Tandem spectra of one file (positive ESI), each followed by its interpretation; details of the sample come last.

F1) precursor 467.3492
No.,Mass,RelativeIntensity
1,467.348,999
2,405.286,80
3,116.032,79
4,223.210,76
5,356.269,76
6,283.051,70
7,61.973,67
Unknown. Retention time: 398 s.

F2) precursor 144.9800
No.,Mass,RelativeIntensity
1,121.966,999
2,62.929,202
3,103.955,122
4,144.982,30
No confident match or formula. Retention time: 523 s.

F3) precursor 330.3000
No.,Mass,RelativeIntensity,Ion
1,312.289,999,C19H38NO2+ loss of H2O
2,60.045,592,C2H6NO+
3,252.268,417,C17H34N+ loss of C2H6O3
4,270.279,326,C17H36NO+ loss of C2H4O2
5,95.086,306,C7H11+
6,81.070,187,C6H9+
7,294.279,96,C19H36NO+ loss of 2 H2O
8,67.055,93,C5H7+
9,313.293,68,
10,83.085,66,C6H11+
11,109.101,62,C8H13+
12,70.065,58,C4H8N+
13,97.102,54,C7H13+
14,253.270,54,
15,239.078,51,
16,69.070,49,C5H9+
17,103.965,48,
C19H40NO3+; most likely C19H39NO3 as [M+H]+. No structure assigned. Class: Sphingolipids. Retention time: 399 s.

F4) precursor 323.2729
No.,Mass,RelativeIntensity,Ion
1,323.273,999,C24H35+ (precursor)
2,95.085,147,C7H11+
3,213.164,107,C16H21+
4,107.085,78,C8H11+
5,161.132,77,C12H17+
6,187.148,47,C14H19+
7,227.180,43,C17H23+ loss of C7H12
8,121.101,43,C9H13+
9,159.117,42,C12H15+
10,119.085,41,C9H11+
11,81.070,40,C6H9+
12,147.117,40,C11H15+
13,229.196,35,C17H25+ loss of C7H10
14,93.070,34,C7H9+
15,253.197,31,
16,175.148,30,C13H19+
17,123.117,29,C9H15+
18,109.101,29,C8H13+
19,133.101,27,C10H13+
20,131.086,26,C10H11+
21,69.070,25,C5H9+
22,241.195,25,C18H25+ loss of C6H10
23,316.300,24,
24,281.227,23,C21H29+ loss of C3H6
25,135.117,23,C10H15+
26,143.865,21,
27,173.132,20,C13H17+
28,185.133,20,C14H17+
Ion formula C24H35+; adduct and structure open. Retention time: 396 s.

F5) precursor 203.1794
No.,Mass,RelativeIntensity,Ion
1,203.179,999,C15H23+ (precursor)
2,133.101,328,C10H13+ loss of C5H10
3,147.117,269,C11H15+ loss of C4H8
4,111.968,250,
5,119.085,222,C9H11+ loss of C6H12
6,105.070,193,C8H9+ loss of C7H14
7,161.133,192,C12H17+ loss of C3H6
8,112.966,179,
9,95.085,177,C7H11+
10,109.101,158,C8H13+ loss of C7H10
11,121.101,106,C9H13+ loss of C6H10
12,107.086,51,C8H11+ loss of C7H12
13,129.979,49,
14,130.977,42,
15,175.148,39,C13H19+ loss of C2H4
16,69.070,32,C5H9+
17,81.070,28,C6H9+
18,153.992,26,
19,55.055,24,C4H7+
20,90.094,24,
21,57.070,21,C4H9+
Ion formula C15H23+; adduct and structure open. Retention time: 460 s.

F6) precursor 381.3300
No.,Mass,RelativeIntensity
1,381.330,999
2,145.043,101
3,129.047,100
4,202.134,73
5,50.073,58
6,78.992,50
Unassigned. Retention time: 492 s.

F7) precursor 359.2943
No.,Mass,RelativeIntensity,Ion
1,359.294,999,C24H39O2+ (precursor)
2,135.117,933,C10H15+
3,95.085,704,C7H11+
4,121.101,676,C9H13+
5,149.132,631,C11H17+
6,81.070,539,C6H9+
7,109.101,431,C8H13+
8,107.085,421,C8H11+
9,163.148,328,C12H19+
10,93.070,298,C7H9+
11,195.137,209,C12H19O2+
12,133.101,190,C10H13+
13,147.117,173,C11H15+
14,67.055,172,C5H7+
15,123.117,170,C9H15+
16,177.127,146,C12H17O+
17,189.163,143,C14H21+
18,161.132,143,C12H17+
19,177.163,134,C13H21+
20,249.184,133,C16H25O2+
21,83.086,131,C6H11+
22,119.086,126,C9H11+
23,181.123,113,C11H17O2+
24,69.070,107,C5H9+
25,175.147,106,C13H19+
26,167.107,98,C10H15O2+
27,235.168,93,
28,153.091,92,C9H13O2+
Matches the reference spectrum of Lithocholic acid. Formula C24H40O3, ion [M+H-H2O]+, structure C12CCC3C(CCC4(C)C(C(C)CCC(=O)O)CCC34)C1(C)CCC(O)C2. Compound class: Lipids and lipid-like molecules / Steroids and steroid derivatives. Retention time: 396 s.

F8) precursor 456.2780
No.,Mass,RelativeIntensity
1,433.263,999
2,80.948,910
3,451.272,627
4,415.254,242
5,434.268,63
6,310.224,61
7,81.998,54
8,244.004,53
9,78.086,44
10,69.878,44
Unknown. Retention time: 404 s.

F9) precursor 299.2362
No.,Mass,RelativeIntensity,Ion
1,299.235,999,C21H31O+ (precursor)
2,107.086,192,C8H11+
3,149.133,167,C11H17+
4,81.070,110,C6H9+
5,93.070,88,C7H9+
6,95.086,56,C7H11+
7,67.055,51,C5H7+
8,158.858,51,
9,193.135,49,
Ion formula C21H31O+; adduct and structure open. Retention time: 447 s.

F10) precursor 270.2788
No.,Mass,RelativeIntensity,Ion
1,270.279,999,C17H36NO+ (precursor)
2,158.153,454,C9H20NO+
3,57.070,370,C4H9+
4,71.086,153,C5H11+
5,102.928,74,
6,237.762,64,
7,162.845,55,
8,113.942,54,
C17H36NO+; most likely C17H35NO as [M+H]+. No structure assigned. Retention time: 469 s.
Structure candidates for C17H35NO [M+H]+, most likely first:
  N,N-bis(2-ethylhexyl)formamide, CCCCC(CC)CN(C=O)CC(CC)CCCC (0.28)
  N,N-dioctylformamide, CCCCCCCCN(C=O)CCCCCCCC (0.06)
  N-octylnonanamide, CCCCCCCCNC(=O)CCCCCCCC (0.04)
  other (0.62)

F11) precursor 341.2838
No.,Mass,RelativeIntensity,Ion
1,341.284,999,C24H37O+ (precursor)
2,323.272,812,C24H35+ loss of H2O
3,213.163,220,C16H21+
4,135.117,160,C10H15+
5,159.117,147,C12H15+
6,81.070,134,C6H9+
7,95.085,131,C7H11+
8,173.132,119,C13H17+
9,227.179,119,C17H23+
10,161.132,113,C12H17+
11,147.117,105,C11H15+
12,121.101,103,C9H13+
13,241.195,102,C18H25+
14,109.101,101,C8H13+
15,324.276,96,
16,149.133,95,C11H17+
17,133.101,94,C10H13+
18,145.101,91,C11H13+
19,119.085,89,C9H11+
20,107.085,57,C8H11+
21,215.179,55,C16H23+
22,229.195,52,C17H25+
23,187.147,52,C14H19+
24,185.133,49,C14H17+
25,199.148,45,C15H19+
26,163.149,42,
27,189.163,42,C14H21+
28,175.149,41,C13H19+
Ion formula C24H37O+; adduct and structure open. Class: Steroids and steroid derivatives. Retention time: 396 s.
Structure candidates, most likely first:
  CC(CCC=O)C1CCC2C3CCC4CC(O)CCC4(C)C3=CCC12C as [M+H-H2O]+ (0.04)
  CC(=O)CCCC1CCC2C3CC=C4CC(O)CCC4(C)C3CCC12C as [M+H-H2O]+ (0.03)
  Lithocholic acid, CC(CCC(=O)O)C1CCC2C3CCC4CC(O)CCC4(C)C3CCC12C as [M+H-2H2O]+ (0.03)
  other (0.90)

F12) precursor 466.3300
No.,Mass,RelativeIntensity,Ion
1,294.315,999,C20H40N+
2,312.326,489,C20H42NO+
3,466.331,203,C23H49NO6P+ (precursor)
4,448.319,146,C23H47NO5P+ loss of H2O
5,84.081,76,C5H10N+
6,295.319,59,
7,155.010,53,C3H8O5P+
8,146.105,32,
C23H49NO6P+; most likely C23H48NO6P as [M+H]+. No structure assigned. Class: Glycerophospholipids. Retention time: 420 s.
Structure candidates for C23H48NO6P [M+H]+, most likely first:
  CCCCCCCCC=CCCCCCCCCNCCOP(=O)(O)OCC(O)CO (in silico) (0.09)
  other (0.91)

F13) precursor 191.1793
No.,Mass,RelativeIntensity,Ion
1,191.179,999,C14H23+ (precursor)
2,121.101,574,C9H13+ loss of C5H10
3,135.117,509,C10H15+ loss of C4H8
4,95.085,434,C7H11+ loss of C7H12
5,109.101,293,C8H13+ loss of C6H10
6,107.085,251,C8H11+ loss of C6H12
7,93.070,160,C7H9+ loss of C7H14
8,69.070,112,C5H9+
9,97.101,94,C7H13+ loss of C7H10
10,149.133,82,C11H17+ loss of C3H6
11,83.085,67,C6H11+
12,123.117,46,C9H15+ loss of C5H8
13,81.070,42,C6H9+
14,136.121,36,
15,79.055,29,C6H7+
16,55.055,28,C4H7+
17,135.996,27,
18,148.112,23,
19,67.055,21,
20,169.877,21,
Ion formula C14H23+; adduct and structure open. Retention time: 459 s.

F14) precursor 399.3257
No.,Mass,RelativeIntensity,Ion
1,399.325,999,C27H43O2+ (precursor)
2,135.117,361,C10H15+
3,95.085,324,C7H11+
4,161.133,303,C12H17+
5,147.117,250,C11H15+
6,215.180,244,C16H23+
7,189.164,224,C14H21+
8,121.101,221,C9H13+
9,175.148,194,C13H19+
10,109.101,192,C8H13+
11,107.086,190,C8H11+
12,149.132,172,C11H17+
13,199.073,166,
14,81.070,165,C6H9+
15,83.086,164,C6H11+
16,133.101,159,C10H13+
17,105.070,138,C8H9+
18,57.070,136,C4H9+
19,119.086,130,C9H11+
20,203.180,119,C15H23+
21,101.096,84,C6H13O+
22,201.164,79,C15H21+
23,257.226,75,C19H29+
24,243.210,75,C18H27+
25,93.070,74,C7H9+
26,123.117,72,C9H15+
27,263.199,71,C17H27O2+
28,289.216,71,C19H29O2+
C27H43O2+; most likely C27H46O4 as [M+H-2H2O]+. No structure assigned. Class: Steroids and steroid derivatives. Retention time: 401 s.
Structure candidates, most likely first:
  3beta,7beta-Dihydroxy-5beta-cholestan-26-oic acid, CC(CCCC(C)C1CCC2C3C(O)CC4CC(O)CCC4(C)C3CCC12C)C(=O)O as [M+H-2H2O]+ (0.21)
  3-hydroxy-5-cholestenoic acid, CC(CCCC(C)C1CCC2C3CC=C4CC(O)CCC4(C)C3CCC12C)C(=O)O as [M+H-H2O]+ (0.20)
  other (0.59)

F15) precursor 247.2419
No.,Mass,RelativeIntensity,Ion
1,247.242,999,C18H31+ (precursor)
2,121.101,522,C9H13+
3,135.117,461,C10H15+
4,149.133,393,C11H17+ loss of C7H14
5,95.086,360,C7H11+
6,107.085,345,C8H11+
7,163.148,332,C12H19+ loss of C6H12
8,93.070,313,C7H9+
9,81.070,290,C6H9+
10,109.101,203,C8H13+
11,177.164,192,C13H21+ loss of C5H10
12,67.055,184,C5H7+
13,79.054,145,C6H7+
14,69.070,141,C5H9+
15,83.086,136,C6H11+
16,124.087,128,
17,191.179,53,C14H23+ loss of C4H8
18,57.070,51,C4H9+
19,97.101,48,C7H13+
20,205.196,46,C15H25+ loss of C3H6
21,123.117,40,C9H15+
22,55.055,36,C4H7+
23,202.153,35,
24,134.167,35,
25,137.133,34,C10H17+
26,161.058,32,
27,71.085,31,C5H11+
28,168.013,29,
Ion formula C18H31+; adduct and structure open. Retention time: 417 s.

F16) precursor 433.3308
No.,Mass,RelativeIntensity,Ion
1,273.221,999,C19H29O+
2,255.210,658,C19H27+
3,415.320,227,C27H43O3+ loss of H2O
4,433.329,174,C27H45O4+ (precursor)
5,161.133,138,C12H17+
6,256.214,64,
7,274.226,45,
8,107.118,34,
9,147.117,33,
10,137.132,31,
11,121.101,30,
12,72.977,28,
Ion formula C27H45O4+; adduct and structure open. Retention time: 410 s.

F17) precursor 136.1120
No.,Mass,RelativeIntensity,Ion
1,136.112,999,C9H14N+ (precursor)
2,93.070,66,C7H9+ loss of C2H5N
3,121.088,60,C8H11N+•
4,79.054,47,C6H7+ loss of C3H7N
5,107.085,41,C8H11+ loss of CH3N
6,67.054,37,C5H7+ loss of C4H7N
7,81.070,17,C6H9+ loss of C3H5N
8,95.085,15,C7H11+ loss of C2H3N
9,94.073,12,
10,70.942,12,
11,91.054,11,C7H7+ loss of C2H7N
Ion formula C9H14N+; adduct and structure open. Retention time: 394 s.

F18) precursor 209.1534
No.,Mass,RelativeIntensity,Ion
1,95.086,999,C7H11+
2,149.133,887,C11H17+ loss of C2H4O2
3,107.085,460,C8H11+
4,209.153,420,C13H21O2+ (precursor)
5,191.143,378,C13H19O+ loss of H2O
6,93.070,368,C7H9+
7,109.101,239,C8H13+
8,81.070,235,C6H9+
9,117.960,223,
10,173.133,207,C13H17+ loss of 2 H2O
11,84.960,182,
12,135.081,151,C9H11O+ loss of C4H10O
13,121.101,92,C9H13+ loss of C4H8O2
14,147.117,87,C11H15+ loss of C2H6O2
15,163.149,75,C12H19+ loss of CH2O2
16,79.055,74,C6H7+
17,101.060,69,C5H9O2+
18,67.055,68,C5H7+
19,153.092,59,
20,167.106,56,C10H15O2+ loss of C3H6
21,150.136,55,
22,135.970,53,
23,69.070,52,C5H9+
24,135.118,50,C10H15+ loss of C3H6O2
25,149.097,47,
26,121.065,44,C8H9O+ loss of C5H12O
27,76.954,43,
28,85.065,41,C5H9O+
Ion formula C13H21O2+; adduct and structure open. Retention time: 404 s.

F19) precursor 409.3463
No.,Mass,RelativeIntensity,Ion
1,409.346,999,C29H45O+ (precursor)
2,201.164,911,C15H21+
3,95.085,558,C7H11+
4,215.179,464,C16H23+
5,187.148,442,C14H19+
6,177.164,434,C13H21+
7,203.180,397,C15H23+
8,107.086,387,C8H11+
9,121.101,366,C9H13+
10,159.117,357,C12H15+
11,109.101,350,C8H13+
12,81.070,313,C6H9+
13,189.164,295,C14H21+
14,119.085,294,C9H11+
15,133.101,283,C10H13+
16,161.133,275,C12H17+
17,163.148,274,C12H19+
18,147.117,267,C11H15+
19,175.148,248,C13H19+
20,149.132,247,C11H17+
21,135.117,219,C10H15+
22,123.117,193,C9H15+
23,145.101,183,C11H13+
24,93.070,178,C7H9+
25,173.133,101,
26,391.338,98,
27,105.070,94,C8H9+
28,131.085,82,C10H11+
Ion formula C29H45O+; adduct and structure open. Retention time: 481 s.

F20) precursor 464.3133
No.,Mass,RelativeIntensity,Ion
1,292.299,999,C20H38N+
2,310.310,653,C20H40NO+
3,464.314,327,C23H47NO6P+ (precursor)
4,446.302,297,C23H45NO5P+ loss of H2O
5,69.070,67,C5H9+
6,67.055,62,C5H7+
7,415.829,59,
8,84.081,56,C5H10N+
9,83.984,49,
Lipid LPE O-18:2 (C23H46NO6P, [M+H]+); chains and positions are not fixed. Retention time: 392 s.

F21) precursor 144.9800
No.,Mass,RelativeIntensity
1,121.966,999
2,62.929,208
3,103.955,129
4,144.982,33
No confident match or formula. Retention time: 534 s.

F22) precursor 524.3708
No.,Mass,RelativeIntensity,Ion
1,184.073,999,C5H15NO4P+
2,104.107,906,C5H14NO+
3,86.096,254,C5H12N+
4,524.370,65,C26H55NO7P+ (precursor)
5,506.361,54,C26H53NO6P+ loss of H2O
6,125.000,49,C2H6O4P+
7,215.222,37,
8,178.232,35,
9,245.082,31,
10,126.005,30,
11,63.076,24,
Fragments are those of a lysophosphatidylcholine. Mass fits LPC 18:0, C26H54NO7P, as [M+H]+. Retention time: 413 s.

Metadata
Sample origin: Rattus norvegicus
Instrument: Q Exactive
Method: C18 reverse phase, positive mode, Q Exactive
Material: cecum
Extract: 50% MeOH
Setting: site MI
Dataset: CMI - SEED - Cecum Metabolomics
Repository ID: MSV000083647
